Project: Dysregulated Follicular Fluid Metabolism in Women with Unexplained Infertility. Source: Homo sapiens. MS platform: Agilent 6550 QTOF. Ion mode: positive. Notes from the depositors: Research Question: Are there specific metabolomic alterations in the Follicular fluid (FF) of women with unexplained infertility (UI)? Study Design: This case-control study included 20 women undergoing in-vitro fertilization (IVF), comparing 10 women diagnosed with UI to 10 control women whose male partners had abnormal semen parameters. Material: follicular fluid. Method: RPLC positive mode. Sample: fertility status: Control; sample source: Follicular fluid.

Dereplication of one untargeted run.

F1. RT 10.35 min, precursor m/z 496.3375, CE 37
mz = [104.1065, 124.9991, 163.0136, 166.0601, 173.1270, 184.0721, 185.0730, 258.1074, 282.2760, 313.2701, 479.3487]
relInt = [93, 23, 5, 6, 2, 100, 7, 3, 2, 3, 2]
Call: LPC 16:0, C24H50NO7P, [M+H]+; lysophosphatidylcholine by its class-specific fragments.
Assigned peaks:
104.1065 = C5H14NO+
124.9991 = C2H6O4P+
163.0136 = C5H8O4P+
184.0721 = C5H15NO4P+

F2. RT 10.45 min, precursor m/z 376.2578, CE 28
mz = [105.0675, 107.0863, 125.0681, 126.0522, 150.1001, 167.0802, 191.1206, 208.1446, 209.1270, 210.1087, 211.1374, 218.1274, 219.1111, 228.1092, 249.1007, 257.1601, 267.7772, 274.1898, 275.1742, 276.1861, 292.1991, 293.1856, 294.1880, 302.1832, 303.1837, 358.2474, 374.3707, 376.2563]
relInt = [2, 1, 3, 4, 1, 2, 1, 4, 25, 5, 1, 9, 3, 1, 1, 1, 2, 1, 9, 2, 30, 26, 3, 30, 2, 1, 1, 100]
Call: The ion is C21H34N3O3+. Likely class: Benzene and substituted derivatives. Estimated probability 0.94.
Assigned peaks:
167.0802 = C8H11N2O2+
208.1446 = C13H20O2+•
209.1270 = C11H17N2O2+
218.1274 = C12H16N3O+
219.1111 = C12H15N2O2+
274.1898 = C16H24N3O+
275.1742 = C16H23N2O2+
292.1991 = C16H26N3O2+ (C5H8O lost)
293.1856 = C16H25N2O3+ (C5H9N lost)
302.1832 = C17H24N3O2+ (C4H10O lost)
376.2563 = C21H34N3O3+ (precursor)

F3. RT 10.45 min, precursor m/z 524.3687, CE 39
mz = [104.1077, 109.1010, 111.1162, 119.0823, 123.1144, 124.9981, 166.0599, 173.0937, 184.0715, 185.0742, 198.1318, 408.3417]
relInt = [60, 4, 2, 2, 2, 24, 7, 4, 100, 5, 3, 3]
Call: LPC 18:0, C26H54NO7P, [M+H]+; lysophosphatidylcholine by its class-specific fragments.
Assigned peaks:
109.1010 = C8H13+
124.9981 = C2H6O4P+
184.0715 = C5H15NO4P+

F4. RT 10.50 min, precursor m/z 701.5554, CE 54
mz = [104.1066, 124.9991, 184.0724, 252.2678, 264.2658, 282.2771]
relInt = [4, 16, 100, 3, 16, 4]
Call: sphingomyelin; SM 34:2;O2; C39H77N2O6P; [M+H]+. Sum composition; the individual chains are not resolved.
Assigned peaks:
124.9991 = C2H6O4P+
184.0724 = C5H15NO4P+
264.2658 = C18H34N+

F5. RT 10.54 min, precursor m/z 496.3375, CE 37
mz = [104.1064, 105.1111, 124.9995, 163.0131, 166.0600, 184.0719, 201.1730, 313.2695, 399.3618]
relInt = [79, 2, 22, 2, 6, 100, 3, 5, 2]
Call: [M+H]+ of LPC 16:0, C24H50NO7P (rule-based lipid annotation).
Assigned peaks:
104.1064 = C5H14NO+
124.9995 = C2H6O4P+
184.0719 = C5H15NO4P+

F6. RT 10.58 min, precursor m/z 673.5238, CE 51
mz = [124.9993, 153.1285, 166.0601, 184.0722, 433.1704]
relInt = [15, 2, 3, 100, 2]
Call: Lipid: SM 32:2;O2 (C37H73N2O6P, [M+H]+).
Assigned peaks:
124.9993 = C2H6O4P+
184.0722 = C5H15NO4P+

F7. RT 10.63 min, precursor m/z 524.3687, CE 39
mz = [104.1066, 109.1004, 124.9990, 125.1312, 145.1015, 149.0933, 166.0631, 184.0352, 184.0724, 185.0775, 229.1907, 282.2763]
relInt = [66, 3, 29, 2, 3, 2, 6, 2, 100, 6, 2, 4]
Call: Level 3: LPC 18:0 | C26H54NO7P | [M+H]+.
Assigned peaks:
104.1066 = C5H14NO+
124.9990 = C2H6O4P+
184.0724 = C5H15NO4P+

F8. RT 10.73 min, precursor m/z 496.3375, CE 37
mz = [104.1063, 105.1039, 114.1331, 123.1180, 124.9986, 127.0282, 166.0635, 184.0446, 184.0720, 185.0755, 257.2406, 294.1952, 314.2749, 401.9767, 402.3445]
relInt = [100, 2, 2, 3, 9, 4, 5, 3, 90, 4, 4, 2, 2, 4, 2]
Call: Level 3: LPC 16:0 | C24H50NO7P | [M+H]+.
Assigned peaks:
104.1063 = C5H14NO+
124.9986 = C2H6O4P+
166.0635 = C12H8N+
184.0720 = C5H15NO4P+

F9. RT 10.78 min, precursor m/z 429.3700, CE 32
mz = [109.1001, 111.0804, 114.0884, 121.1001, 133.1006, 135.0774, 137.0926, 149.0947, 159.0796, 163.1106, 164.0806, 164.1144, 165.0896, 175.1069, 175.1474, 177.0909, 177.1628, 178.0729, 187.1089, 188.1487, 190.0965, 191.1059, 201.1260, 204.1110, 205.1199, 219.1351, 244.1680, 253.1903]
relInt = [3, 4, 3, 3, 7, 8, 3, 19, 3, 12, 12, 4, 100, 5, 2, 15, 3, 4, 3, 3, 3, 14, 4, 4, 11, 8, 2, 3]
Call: The ion is C29H49O2+. Estimated probability 0.96.
Possible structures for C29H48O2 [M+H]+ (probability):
C=C(C)CCCC(C)CCCC(C)CCCC1(C)CCc2c(C)c(O)c(C)c(C)c2O1: 30%
C=C(C)C(CCC(C)CCCC(C)C)CCC1(C)CCc2c(C)c(O)c(C)c(C)c2O1: 3%
other: 67%
Assigned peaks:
133.1006 = C10H13+
149.0947 = C10H13O+
163.1106 = C11H15O+
165.0896 = C10H13O2+
191.1059 = C12H15O2+
201.1260 = C14H17O+

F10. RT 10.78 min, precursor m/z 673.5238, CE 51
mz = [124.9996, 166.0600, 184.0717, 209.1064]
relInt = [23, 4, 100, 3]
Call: sphingomyelin; SM 32:2;O2; C37H73N2O6P; [M+H]+.
Assigned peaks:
124.9996 = C2H6O4P+
184.0717 = C5H15NO4P+

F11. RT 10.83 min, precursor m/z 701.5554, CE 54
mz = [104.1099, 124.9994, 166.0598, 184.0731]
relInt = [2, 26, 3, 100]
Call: Lipid SM 34:2;O2 (C39H77N2O6P, [M+H]+); chains and positions are not fixed. Estimated probability 0.99.
Assigned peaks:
124.9994 = C2H6O4P+
184.0731 = C5H15NO4P+

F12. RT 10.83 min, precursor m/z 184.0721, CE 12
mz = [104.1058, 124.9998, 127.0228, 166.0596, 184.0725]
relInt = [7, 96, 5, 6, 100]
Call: The ion is C5H15NO4P+. Possibly formed in the source. Estimated probability 1.00.
Assigned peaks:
104.1058 = C5H14NO+ (HPO3 lost)
124.9998 = C2H6O4P+ (C3H9N lost)
184.0725 = C5H15NO4P+ (precursor)

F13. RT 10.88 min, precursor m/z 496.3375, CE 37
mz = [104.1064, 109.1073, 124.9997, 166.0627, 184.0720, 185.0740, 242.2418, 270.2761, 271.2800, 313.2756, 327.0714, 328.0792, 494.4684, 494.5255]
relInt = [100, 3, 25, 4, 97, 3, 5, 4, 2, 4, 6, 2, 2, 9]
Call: LPC 16:0, C24H50NO7P, [M+H]+; lysophosphatidylcholine by its class-specific fragments.
Assigned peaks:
104.1064 = C5H14NO+
124.9997 = C2H6O4P+
166.0627 = C5H13NO3P+
184.0720 = C5H15NO4P+
270.2761 = C17H36NO+

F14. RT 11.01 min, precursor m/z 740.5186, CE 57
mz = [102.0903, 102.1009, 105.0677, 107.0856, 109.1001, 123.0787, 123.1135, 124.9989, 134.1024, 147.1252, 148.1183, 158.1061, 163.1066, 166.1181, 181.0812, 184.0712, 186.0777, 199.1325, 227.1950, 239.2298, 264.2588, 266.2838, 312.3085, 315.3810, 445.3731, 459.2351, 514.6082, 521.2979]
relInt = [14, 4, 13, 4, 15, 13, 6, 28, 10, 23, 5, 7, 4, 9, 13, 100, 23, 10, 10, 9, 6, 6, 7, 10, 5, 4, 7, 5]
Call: The ion is C41H75NO8P+. Likely class: Glycerophospholipids. Estimated probability 0.94.
Assigned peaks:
102.0903 = C5H12NO+
109.1001 = C8H13+
123.0787 = C8H11O+
124.9989 = C2H6O4P+
184.0712 = C9H12O4+•
199.1325 = C11H19O3+
266.2838 = C18H36N+

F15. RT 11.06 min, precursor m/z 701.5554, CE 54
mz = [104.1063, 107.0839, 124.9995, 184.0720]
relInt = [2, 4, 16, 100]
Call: SM 34:2;O2, C39H77N2O6P, [M+H]+; sphingomyelin by its class-specific fragments.
Assigned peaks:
124.9995 = C2H6O4P+
184.0720 = C5H15NO4P+

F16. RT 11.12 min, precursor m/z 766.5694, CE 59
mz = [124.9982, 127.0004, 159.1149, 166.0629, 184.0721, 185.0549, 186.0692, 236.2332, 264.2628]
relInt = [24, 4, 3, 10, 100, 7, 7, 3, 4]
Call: Lipid: PC O-36:5 (C44H80NO7P, [M+H]+).
Assigned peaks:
124.9982 = C2H6O4P+
184.0721 = C5H15NO4P+

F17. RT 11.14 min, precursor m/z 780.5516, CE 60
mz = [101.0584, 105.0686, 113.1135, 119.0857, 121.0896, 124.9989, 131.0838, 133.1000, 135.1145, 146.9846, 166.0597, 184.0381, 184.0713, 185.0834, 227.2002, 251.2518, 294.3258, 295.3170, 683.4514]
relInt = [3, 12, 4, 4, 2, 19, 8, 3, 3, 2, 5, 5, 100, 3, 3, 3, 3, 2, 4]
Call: Ion C44H79NO8P+, likely [M+H]+ of C44H78NO8P; structure open. Likely class: Glycerophospholipids. Estimated probability 0.95.
Assigned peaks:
105.0686 = C8H9+
119.0857 = C9H11+
124.9989 = C2H6O4P+
131.0838 = C10H11+
184.0381 = C11H6NO2+
184.0713 = C5H15NO4P+

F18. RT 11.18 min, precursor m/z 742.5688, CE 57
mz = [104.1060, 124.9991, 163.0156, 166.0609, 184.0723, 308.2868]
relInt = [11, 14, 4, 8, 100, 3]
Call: ether phosphatidylcholine; PC O-34:3; C42H80NO7P; [M+H]+.
Assigned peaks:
104.1060 = C5H14NO+
124.9991 = C2H6O4P+
166.0609 = C5H13NO3P+
184.0723 = C5H15NO4P+

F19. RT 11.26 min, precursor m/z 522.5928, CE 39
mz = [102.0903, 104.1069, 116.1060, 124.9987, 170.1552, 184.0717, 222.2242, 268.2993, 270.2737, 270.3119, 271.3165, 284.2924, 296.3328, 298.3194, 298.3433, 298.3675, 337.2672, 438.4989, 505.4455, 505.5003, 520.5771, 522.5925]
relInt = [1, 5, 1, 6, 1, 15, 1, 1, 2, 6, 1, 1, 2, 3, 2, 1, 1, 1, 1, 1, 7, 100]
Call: Unassigned.

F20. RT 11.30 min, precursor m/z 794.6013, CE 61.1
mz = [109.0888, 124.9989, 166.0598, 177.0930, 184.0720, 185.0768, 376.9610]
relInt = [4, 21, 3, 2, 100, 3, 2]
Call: Lipid: PC O-38:5 (C46H84NO7P, [M+H]+).
Assigned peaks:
124.9989 = C2H6O4P+
184.0720 = C5H15NO4P+

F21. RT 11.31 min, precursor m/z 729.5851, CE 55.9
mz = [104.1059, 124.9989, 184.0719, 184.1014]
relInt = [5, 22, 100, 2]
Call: SM 36:2;O2, C41H81N2O6P, [M+H]+; sphingomyelin by its class-specific fragments.
Assigned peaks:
104.1059 = C5H14NO+
124.9989 = C2H6O4P+
184.0719 = C5H15NO4P+

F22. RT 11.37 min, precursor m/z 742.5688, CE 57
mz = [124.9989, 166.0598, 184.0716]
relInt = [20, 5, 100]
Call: ether phosphatidylcholine; PC O-34:3; C42H80NO7P; [M+H]+.
Assigned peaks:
124.9989 = C2H6O4P+
184.0716 = C5H15NO4P+
